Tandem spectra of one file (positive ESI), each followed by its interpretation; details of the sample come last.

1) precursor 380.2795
- > 60 %: 67.055 [C5H7+],79.055 [C6H7+],81.070 [C6H9+],93.070 [C7H9+],133.101 [C10H13+]
- 25–60 %: 91.054 [C7H7+],95.086 [C7H11+],107.049 [C7H7O+],107.086 [C8H11+],109.101 [C8H13+],117.070 [C9H9+],119.086 [C9H11+],121.101 [C9H13+],129.070 [C10H9+],131.086 [C10H11+],147.117 [C11H15+],157.101 [C12H13+],159.117 [C12H15+],171.117 [C13H15+],339.195
- 5–25 %: 105.070 [C8H9+],143.085 [C11H11+]
Call: Likely formula C22H34O4 ([M+NH4]+, ion C22H38NO4+). Retention 6.2 min.

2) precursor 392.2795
- > 60 %: 149.023 [C8H5O3+]
- 25–60 %: 67.055 [C5H7+],131.086 [C10H11+]
- 5–25 %: 71.086 [C5H11+],79.054 [C6H7+],81.070 [C6H9+],90.977,91.054 [C7H7+],93.070 [C7H9+],95.086 [C7H11+],105.070 [C8H9+],117.070 [C9H9+],119.085 [C9H11+],129.070 [C10H9+],145.101 [C11H13+],147.080 [C10H11O+],150.027,157.101 [C12H13+],159.081 [C11H11O+],169.102 [C13H13+],173.096 [C12H13O+],215.107 [C14H15O2+]
Call: The ion is C23H38NO4+. Retention 6.8 min.

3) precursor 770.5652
- > 60 %: 184.074 [C5H15NO4P+]
- 5–25 %: 86.097 [C5H12N+],146.982,226.951
- ≤ 5 %: 57.070,58.014,69.070,71.086 [C5H11+],77.889,85.101,90.977,95.086 [C7H11+],145.007,158.965,226.927,271.008,554.651,612.333
Call: Likely formula C43H80NO8P ([M+H]+, ion C43H81NO8P+). Class: Glycerophospholipids. Retention 8.2 min.

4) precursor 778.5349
- > 60 %: 86.096 [C5H12N+],146.982 [C2H5NaO4P+]
- 25–60 %: 184.073,595.468
- 5–25 %: 51.998,81.070 [C6H9+],83.085 [C6H11+],197.089,705.525
Call: Likely formula C42H78NO8P ([M+Na]+, ion C42H78NNaO8P+). Class: Glycerophospholipids. Retention 7.5 min.

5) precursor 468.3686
- > 60 %: 85.029 [C4H5O2+]
- 25–60 %: 468.368 [C27H50NO5+ precursor]
- 5–25 %: 60.081 [C3H10N+],69.070 [C5H9+],81.070 [C6H9+]
- ≤ 5 %: 55.055,67.055,89.948,95.085,103.039,104.107,109.101,120.875,123.117,124.124,135.003,144.103,145.050,447.344,453.853
Call: acylcarnitine; CAR 20:2;O; C27H49NO5; [M+H]+. Only the carbons, unsaturation and extra oxygens of the chain are known. Retention 6.3 min.

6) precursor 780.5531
- > 60 %: 184.074
- 25–60 %: 86.097 [C5H12N+],146.982 [C2H5NaO4P+]
- 5–25 %: 597.487
- ≤ 5 %: 57.070,60.081,67.055,69.070,71.086,81.070,83.086,95.086,109.101,125.000,185.077,575.505,598.489,721.478,780.555 [C42H80NNaO8P+ precursor]
Call: The ion is C42H80NNaO8P+. Class: Glycerophospholipids. Retention 9.1 min.

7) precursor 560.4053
- > 60 %: 104.107 [C5H14NO+],501.332 [C25H51NaO6P+ loss of C3H9N]
- 5–25 %: 86.097 [C5H12N+],146.982 [C2H5NaO4P+],502.335,560.405 [C28H60NNaO6P+ precursor]
- ≤ 5 %: 60.081,71.073,105.110,457.307
Call: The ion is C28H60NNaO6P+. Class: Glycerophospholipids. Retention 7.8 min.

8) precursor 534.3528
- > 60 %: 104.107 [C5H14NO+],475.280 [C22H45NaO7P+ loss of C3H9N]
- 5–25 %: 86.096 [C5H12N+],431.252 [C20H41NaO6P+],476.282,534.352 [C25H54NNaO7P+ precursor]
- ≤ 5 %: 64.978,105.111,146.982
Call: Likely formula C25H54NO7P ([M+Na]+, ion C25H54NNaO7P+). Class: Glycerophospholipids. Retention 6.2 min.
Chance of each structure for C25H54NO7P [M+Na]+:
  1-O-(2-methoxyhexadecyl)-glycerol-3-phosphocholine, CCCCCCCCCCCCCCC(COCC(O)COP(=O)([O-])OCC[N+](C)(C)C)OC 0.30
  CCCCCCCCCCCCCCCC(C)(O)OCC(O)COP(=O)([O-])OCC[N+](C)(C)C 0.06
  CCCCCCCCCCCCCCC(O)COCC(COP(=O)([O-])OCC[N+](C)(C)C)OC 0.06
  other 0.58

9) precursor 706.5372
- > 60 %: 184.074 [C5H15NO4P+]
- 5–25 %: 86.097 [C5H12N+],125.001 [C2H6O4P+],185.077
- ≤ 5 %: 60.081,186.078
Call: phosphatidylcholine; PC 30:0; C38H76NO8P; [M+H]+. Retention 8.9 min.

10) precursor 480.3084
- > 60 %: 104.107 [C5H14NO+],339.289 [C21H39O3+]
- 25–60 %: 308.294 [C20H38NO+]
- 5–25 %: 69.070 [C5H9+],83.086 [C6H11+],86.097 [C5H12N+],140.068,184.074 [C5H15NO4P+]
- ≤ 5 %: 57.070,81.070 [C6H9+],95.086 [C7H11+],105.111,109.102 [C8H13+],109.144,118.053,125.000,274.843,285.001,360.285,366.313 [C19H45NO3P+],437.530,460.221
Call: The ion is C23H47NO7P+. Class: Glycerophospholipids. Retention 6.3 min.

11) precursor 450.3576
- > 60 %: 85.029 [C4H5O2+],450.358 [C27H48NO4+ precursor]
- 5–25 %: 60.081 [C3H10N+],67.055 [C5H7+],69.070 [C5H9+],81.070 [C6H9+],95.086 [C7H11+],109.101 [C8H13+],144.102 [C7H14NO2+]
- ≤ 5 %: 55.055,57.034,79.054,83.086,86.032,93.070,97.102,107.085,121.101,123.116,135.117,151.148,447.348
Call: Lipid: CAR 20:3 (C27H47NO4, [M+H]+). Retention 6.6 min.

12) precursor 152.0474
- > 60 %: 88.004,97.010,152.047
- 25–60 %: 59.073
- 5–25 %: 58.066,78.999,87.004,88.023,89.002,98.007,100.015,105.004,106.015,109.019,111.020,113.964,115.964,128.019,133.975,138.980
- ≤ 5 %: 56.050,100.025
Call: Unassigned. Retention 7.0 min.

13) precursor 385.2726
- > 60 %: 85.029 [C4H5O2+],317.207
- 5–25 %: 60.081,67.055 [C5H7+],81.070 [C6H9+],93.070 [C7H9+],105.070 [C8H9+],119.085 [C9H11+],385.275 [C25H37O3+ precursor]
- ≤ 5 %: 57.034 [C3H5O+],79.054 [C6H7+],91.054 [C7H7+],95.085 [C7H11+],105.076,107.086 [C8H11+],121.102,131.086,133.101,138.867,250.938,318.212,327.252
Call: The ion is C25H37O3+. Retention 6.3 min.

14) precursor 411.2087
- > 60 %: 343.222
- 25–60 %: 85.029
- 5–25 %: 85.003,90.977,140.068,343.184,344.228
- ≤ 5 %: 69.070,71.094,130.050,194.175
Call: No confident match or formula. Retention 6.5 min.

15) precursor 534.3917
- > 60 %: 104.107 [C5H14NO+]
- 5–25 %: 64.978,86.097 [C5H12N+],184.074 [C5H15NO4P+],194.935,262.923,534.392 [C28H57NO6P+ precursor]
- ≤ 5 %: 60.081,90.977,125.000,136.075,286.706,291.712,305.701,327.785,330.910
Call: The ion is C28H57NO6P+. Class: Glycerophospholipids. Retention 6.8 min.

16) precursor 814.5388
- > 60 %: 184.074 [C5H15NO4P+]
- 5–25 %: 86.097 [C5H12N+],120.967,164.008,185.077
- ≤ 5 %: 67.055,94.078,99.955,125.000 [C2H6O4P+],186.079,327.038,327.989,665.017
Call: The ion is best explained as C47H77NO8P+. Retention 8.5 min.

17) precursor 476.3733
- > 60 %: 85.029 [C4H5O2+],476.374 [C29H50NO4+ precursor]
- 25–60 %: 60.081 [C3H10N+]
- 5–25 %: 67.055 [C5H7+],69.070 [C5H9+],79.054 [C6H7+],81.070 [C6H9+],93.070 [C7H9+],95.086 [C7H11+],107.086 [C8H11+],121.101 [C9H13+],135.117 [C10H15+]
- ≤ 5 %: 55.055,64.978,83.086,90.977,105.070,109.101,133.101,144.102,149.133,152.921
Call: The ion is C29H50NO4+. Class: Fatty Acyls. Retention 6.9 min.

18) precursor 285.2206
- > 60 %: 285.221 [C20H29O+ precursor]
- 25–60 %: 129.070 [C10H9+],267.211 [C20H27+ loss of H2O]
- 5–25 %: 80.948,131.086 [C10H11+],141.070 [C11H9+],145.101 [C11H13+],155.086 [C12H11+],157.101 [C12H13+],159.081 [C11H11O+],169.101 [C13H13+],171.117 [C13H15+],173.097 [C12H13O+],183.116 [C14H15+],197.133 [C15H17+ loss of C5H12O],201.128 [C14H17O+ loss of C6H12],201.164 [C15H21+ loss of C5H8O],211.149 [C16H19+ loss of C4H10O],225.165 [C17H21+ loss of C3H8O],241.194
- ≤ 5 %: 67.055 [C5H7+],243.288
Call: The ion is C20H29O+. Retention 6.6 min.

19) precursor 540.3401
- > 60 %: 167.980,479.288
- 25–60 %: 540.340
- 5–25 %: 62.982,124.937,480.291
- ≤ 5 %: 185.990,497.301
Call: No confident match or formula. Retention 7.7 min.

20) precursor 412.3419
- > 60 %: 85.029 [C4H5O2+]
- 25–60 %: 412.343 [C24H46NO4+ precursor]
- 5–25 %: 60.081 [C3H10N+]
- ≤ 5 %: 57.034,69.070,97.102,105.070,126.022,135.117,140.068,144.103,173.059,251.239,303.975,310.058,324.326,344.227,353.268
Call: [M+H]+ of CAR 17:1, C24H45NO4 (rule-based lipid annotation). Retention 6.5 min.
